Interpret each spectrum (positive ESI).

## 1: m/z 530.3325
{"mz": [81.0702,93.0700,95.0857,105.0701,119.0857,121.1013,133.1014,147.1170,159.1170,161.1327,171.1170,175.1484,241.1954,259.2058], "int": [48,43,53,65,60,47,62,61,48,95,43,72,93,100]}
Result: Assigned ions: 259.2058 C18H27O+, 161.1327 C12H17+. Ion C27H48NO9+, likely [M+NH4]+ of C27H44O9; structure open. RT = 242 s

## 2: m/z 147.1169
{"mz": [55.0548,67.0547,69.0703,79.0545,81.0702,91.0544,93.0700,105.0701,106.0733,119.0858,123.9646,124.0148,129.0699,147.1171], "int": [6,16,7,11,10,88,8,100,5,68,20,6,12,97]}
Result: Assigned ions: 119.0858 C9H11+, 105.0701 C8H9+, 91.0544 C7H7+. Composition C11H15+; not identified further. RT = 234 s

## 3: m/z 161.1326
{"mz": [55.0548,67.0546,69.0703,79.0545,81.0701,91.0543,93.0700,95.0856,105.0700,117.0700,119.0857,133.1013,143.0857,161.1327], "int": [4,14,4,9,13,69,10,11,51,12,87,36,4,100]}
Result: Peaks explained: 119.0857 C9H11+, 105.0700 C8H9+, 91.0543 C7H7+, 67.0546 C5H7+. Composition C12H17+; not identified further. RT = 249 s

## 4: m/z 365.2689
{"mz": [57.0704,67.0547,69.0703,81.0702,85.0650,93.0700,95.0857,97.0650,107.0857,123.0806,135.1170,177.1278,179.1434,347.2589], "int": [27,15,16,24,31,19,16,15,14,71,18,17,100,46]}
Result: Peaks explained: 179.1434 C12H19O+, 123.0806 C8H11O+. Composition C22H37O4+; not identified further. RT = 238 s

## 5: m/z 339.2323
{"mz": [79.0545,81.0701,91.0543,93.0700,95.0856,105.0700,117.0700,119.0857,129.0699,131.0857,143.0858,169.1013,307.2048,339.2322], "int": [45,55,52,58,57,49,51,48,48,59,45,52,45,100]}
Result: Composition C23H31O2+; not identified further. RT = 249 s

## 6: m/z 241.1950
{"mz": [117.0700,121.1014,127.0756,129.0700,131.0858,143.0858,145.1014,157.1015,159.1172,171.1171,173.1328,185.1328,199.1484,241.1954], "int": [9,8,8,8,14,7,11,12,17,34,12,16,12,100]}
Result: Composition C18H25+; not identified further. RT = 223 s

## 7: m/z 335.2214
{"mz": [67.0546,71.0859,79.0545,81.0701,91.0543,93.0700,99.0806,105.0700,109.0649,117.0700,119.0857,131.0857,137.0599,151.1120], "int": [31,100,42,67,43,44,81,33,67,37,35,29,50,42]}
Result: Composition C20H31O4+; not identified further. RT = 229 s

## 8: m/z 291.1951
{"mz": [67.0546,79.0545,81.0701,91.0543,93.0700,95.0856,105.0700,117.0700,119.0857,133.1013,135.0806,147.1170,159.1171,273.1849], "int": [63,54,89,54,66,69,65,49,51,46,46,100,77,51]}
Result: Composition C18H27O3+; not identified further. RT = 248 s

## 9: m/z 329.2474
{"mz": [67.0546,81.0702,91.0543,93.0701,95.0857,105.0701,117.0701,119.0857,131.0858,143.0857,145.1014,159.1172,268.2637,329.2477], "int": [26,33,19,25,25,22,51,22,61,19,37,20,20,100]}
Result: Composition C22H33O2+; not identified further. RT = 238 s

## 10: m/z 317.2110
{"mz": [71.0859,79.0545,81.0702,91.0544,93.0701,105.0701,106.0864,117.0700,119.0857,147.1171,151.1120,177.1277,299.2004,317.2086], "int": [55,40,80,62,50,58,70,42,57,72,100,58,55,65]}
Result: Main product ions: 151.1120 C10H15O+, 147.1171 C11H15+, 81.0702 C6H9+. Composition C20H29O3+; not identified further. RT = 239 s

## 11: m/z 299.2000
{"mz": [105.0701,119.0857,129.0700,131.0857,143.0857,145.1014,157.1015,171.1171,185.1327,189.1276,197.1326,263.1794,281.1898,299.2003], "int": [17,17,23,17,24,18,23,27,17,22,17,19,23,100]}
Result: Assigned ions: 281.1898 C20H25O+, 171.1171 C13H15+, 143.0857 C11H11+, 129.0700 C10H9+. Composition C20H27O2+; not identified further. RT = 226 s

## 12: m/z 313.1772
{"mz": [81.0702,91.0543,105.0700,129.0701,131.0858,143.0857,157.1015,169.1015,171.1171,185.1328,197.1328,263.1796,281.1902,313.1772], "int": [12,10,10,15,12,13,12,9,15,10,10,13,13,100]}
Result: Composition C18H26NaO3+; not identified further. This ion alone may not settle the call. RT = 243 s

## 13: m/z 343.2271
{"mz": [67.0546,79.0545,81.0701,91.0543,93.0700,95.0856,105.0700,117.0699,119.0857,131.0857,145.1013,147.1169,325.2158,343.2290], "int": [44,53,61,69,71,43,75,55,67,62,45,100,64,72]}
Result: Composition C22H31O3+; not identified further. RT = 253 s

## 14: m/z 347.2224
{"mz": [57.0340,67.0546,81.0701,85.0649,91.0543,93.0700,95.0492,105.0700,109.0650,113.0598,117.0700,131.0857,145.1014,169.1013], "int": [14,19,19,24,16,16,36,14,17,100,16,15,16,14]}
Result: Ion C21H31O4+, likely [M+H]+ of C21H30O4; structure open. RT = 251 s

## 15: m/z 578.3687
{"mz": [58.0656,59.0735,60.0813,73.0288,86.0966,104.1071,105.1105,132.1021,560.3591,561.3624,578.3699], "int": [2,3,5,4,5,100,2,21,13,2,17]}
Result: Tentative composition C32H52NO8+. RT = 223 s

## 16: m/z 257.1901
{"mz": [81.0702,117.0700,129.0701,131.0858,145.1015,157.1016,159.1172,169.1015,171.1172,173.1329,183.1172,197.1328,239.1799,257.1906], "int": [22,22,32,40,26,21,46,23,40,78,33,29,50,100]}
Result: Fragments: 239.1799 C18H23+, 173.1329 C13H17+. Composition C18H25O+; not identified further. RT = 240 s

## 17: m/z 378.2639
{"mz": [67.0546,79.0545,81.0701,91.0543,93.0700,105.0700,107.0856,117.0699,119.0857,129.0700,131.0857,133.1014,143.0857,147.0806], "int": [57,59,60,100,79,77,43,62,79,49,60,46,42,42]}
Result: Fragments: 119.0857 C9H11+, 105.0700 C8H9+, 93.0700 C7H9+, 91.0543 C7H7+. Composition C22H36NO4+; not identified further. RT = 247 s

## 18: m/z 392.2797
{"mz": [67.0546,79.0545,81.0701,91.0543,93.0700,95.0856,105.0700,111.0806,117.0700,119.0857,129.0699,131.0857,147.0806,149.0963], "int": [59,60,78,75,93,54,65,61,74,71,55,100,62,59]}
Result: Ion C23H38NO4+, likely [M+NH4]+ of C23H34O4; structure open. RT = 253 s

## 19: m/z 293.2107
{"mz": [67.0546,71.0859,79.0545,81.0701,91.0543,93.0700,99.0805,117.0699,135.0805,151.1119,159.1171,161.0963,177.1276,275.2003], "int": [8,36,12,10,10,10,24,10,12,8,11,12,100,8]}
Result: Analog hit: FA 18:3;O | [M+H]+ | delta -2.0157 | -H2. That gives C18H28O3 ([M+H]+). Reads as two fewer hydrogens (one more ring or double bond). The scaffold is a hypothesis. RT = 258 s

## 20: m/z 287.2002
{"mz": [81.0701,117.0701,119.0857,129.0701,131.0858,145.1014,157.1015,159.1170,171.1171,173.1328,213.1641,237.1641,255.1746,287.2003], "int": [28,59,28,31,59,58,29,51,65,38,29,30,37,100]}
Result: Peaks explained: 171.1171 C13H15+, 117.0701 C9H9+. Composition C19H27O2+; not identified further. RT = 249 s

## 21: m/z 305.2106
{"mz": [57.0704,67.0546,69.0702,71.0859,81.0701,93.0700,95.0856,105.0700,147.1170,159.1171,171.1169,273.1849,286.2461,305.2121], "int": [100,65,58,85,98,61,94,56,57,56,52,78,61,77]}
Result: Main product ions: 95.0856 C7H11+, 81.0701 C6H9+, 57.0704 C4H9+. Composition C19H29O3+; not identified further. RT = 249 s

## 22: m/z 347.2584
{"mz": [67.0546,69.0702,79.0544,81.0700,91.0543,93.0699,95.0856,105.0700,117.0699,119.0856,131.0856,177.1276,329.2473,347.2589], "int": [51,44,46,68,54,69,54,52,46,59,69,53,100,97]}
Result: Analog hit: FA 18:2;O3 | [M+H-2H2O]+ | delta +54.0470 | +C4H6. Ion formula C22H35O3+. The formula is firmer than the structure. RT = 262 s

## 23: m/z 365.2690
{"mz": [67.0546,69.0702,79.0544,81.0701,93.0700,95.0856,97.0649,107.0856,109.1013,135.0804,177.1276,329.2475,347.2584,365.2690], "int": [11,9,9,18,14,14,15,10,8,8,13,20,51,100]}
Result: Main product ions: 347.2584 C22H35O3+, 329.2475 C22H33O2+, 81.0701 C6H9+. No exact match. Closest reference: FA 18:2;O3 ([M+H-H2O]+ 311.2217), shifted by +54.0470 (+C4H6). Ion formula C22H37O4+. Treat the relationship as a lead only. RT = 263 s

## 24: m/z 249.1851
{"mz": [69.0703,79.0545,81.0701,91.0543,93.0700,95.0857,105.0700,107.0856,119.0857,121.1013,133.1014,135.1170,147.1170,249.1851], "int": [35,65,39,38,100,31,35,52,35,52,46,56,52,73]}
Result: Composition C16H25O2+; not identified further. RT = 224 s

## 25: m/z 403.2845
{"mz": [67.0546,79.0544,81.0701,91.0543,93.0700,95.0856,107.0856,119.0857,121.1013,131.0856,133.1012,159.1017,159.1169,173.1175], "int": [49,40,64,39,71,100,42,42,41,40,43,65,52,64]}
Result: Fragments: 95.0856 C7H11+, 93.0700 C7H9+, 81.0701 C6H9+. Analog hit: Bufalin | CC12CCC(O)CC1CCC1C2CCC2(C)C(c3ccc(=O)oc3)CCC12O | [M+H]+ | delta +16.0313 | +CH4. Formula C25H38O4, [M+H]+. The link is tentative. RT = 262 s

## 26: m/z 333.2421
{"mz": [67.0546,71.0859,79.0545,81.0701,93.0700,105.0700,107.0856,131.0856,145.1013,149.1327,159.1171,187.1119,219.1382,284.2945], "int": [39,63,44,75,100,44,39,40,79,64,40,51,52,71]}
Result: Composition C21H33O3+; not identified further. RT = 251 s

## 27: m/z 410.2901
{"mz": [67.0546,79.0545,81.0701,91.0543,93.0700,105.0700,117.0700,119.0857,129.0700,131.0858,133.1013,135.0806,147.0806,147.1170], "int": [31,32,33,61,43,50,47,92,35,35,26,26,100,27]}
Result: Fragment formulas: 147.0806 C10H11O+, 119.0857 C9H11+. Ion C23H40NO5+, likely [M+NH4]+ of C23H36O5; structure open. RT = 232 s

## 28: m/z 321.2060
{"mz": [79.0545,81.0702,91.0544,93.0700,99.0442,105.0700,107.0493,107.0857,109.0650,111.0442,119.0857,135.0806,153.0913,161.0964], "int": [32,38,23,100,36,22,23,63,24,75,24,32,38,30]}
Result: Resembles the [M+H-H2O]+ spectrum of FA 18:3;O2 (m/z 293.2111); the precursor differs by +CO. Ion formula C19H29O4+. The link is tentative. RT = 238 s

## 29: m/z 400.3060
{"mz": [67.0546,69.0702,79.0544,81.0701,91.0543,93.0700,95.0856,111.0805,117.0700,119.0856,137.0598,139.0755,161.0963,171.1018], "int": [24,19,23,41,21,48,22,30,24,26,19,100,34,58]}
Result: Peaks explained: 171.1018 C9H15O3+, 139.0755 C8H11O2+, 93.0700 C7H9+, 81.0701 C6H9+. Ion C22H42NO5+, likely [M+NH4]+ of C22H38O5; structure open. RT = 259 s

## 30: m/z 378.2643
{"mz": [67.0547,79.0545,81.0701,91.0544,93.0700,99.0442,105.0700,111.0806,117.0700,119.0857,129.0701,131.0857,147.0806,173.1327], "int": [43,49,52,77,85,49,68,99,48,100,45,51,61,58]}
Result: Composition C22H36NO4+; not identified further. RT = 224 s

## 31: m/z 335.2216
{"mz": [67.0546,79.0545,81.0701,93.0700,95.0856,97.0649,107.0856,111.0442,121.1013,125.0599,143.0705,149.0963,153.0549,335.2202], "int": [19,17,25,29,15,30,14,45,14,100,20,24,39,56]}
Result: Composition C20H31O4+; not identified further. RT = 250 s

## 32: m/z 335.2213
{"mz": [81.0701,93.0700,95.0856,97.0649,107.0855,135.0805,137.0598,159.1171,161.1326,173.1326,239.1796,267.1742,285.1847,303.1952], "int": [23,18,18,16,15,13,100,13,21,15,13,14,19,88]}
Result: Ion C20H31O4+, likely [M+H]+ of C20H30O4; structure open. RT = 261 s

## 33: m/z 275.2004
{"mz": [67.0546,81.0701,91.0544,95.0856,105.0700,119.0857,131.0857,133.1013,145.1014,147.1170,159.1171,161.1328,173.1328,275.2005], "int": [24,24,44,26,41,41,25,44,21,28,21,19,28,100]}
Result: Fragment formulas: 119.0857 C9H11+, 105.0700 C8H9+, 91.0544 C7H7+. Composition C18H27O2+; not identified further. RT = 232 s

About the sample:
Source given for the study: environmental samples
Instrument: Q Exactive
Preparation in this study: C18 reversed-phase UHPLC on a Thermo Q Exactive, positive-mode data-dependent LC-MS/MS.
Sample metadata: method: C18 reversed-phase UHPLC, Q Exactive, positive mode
Data set: EMP 500 Metabolomics
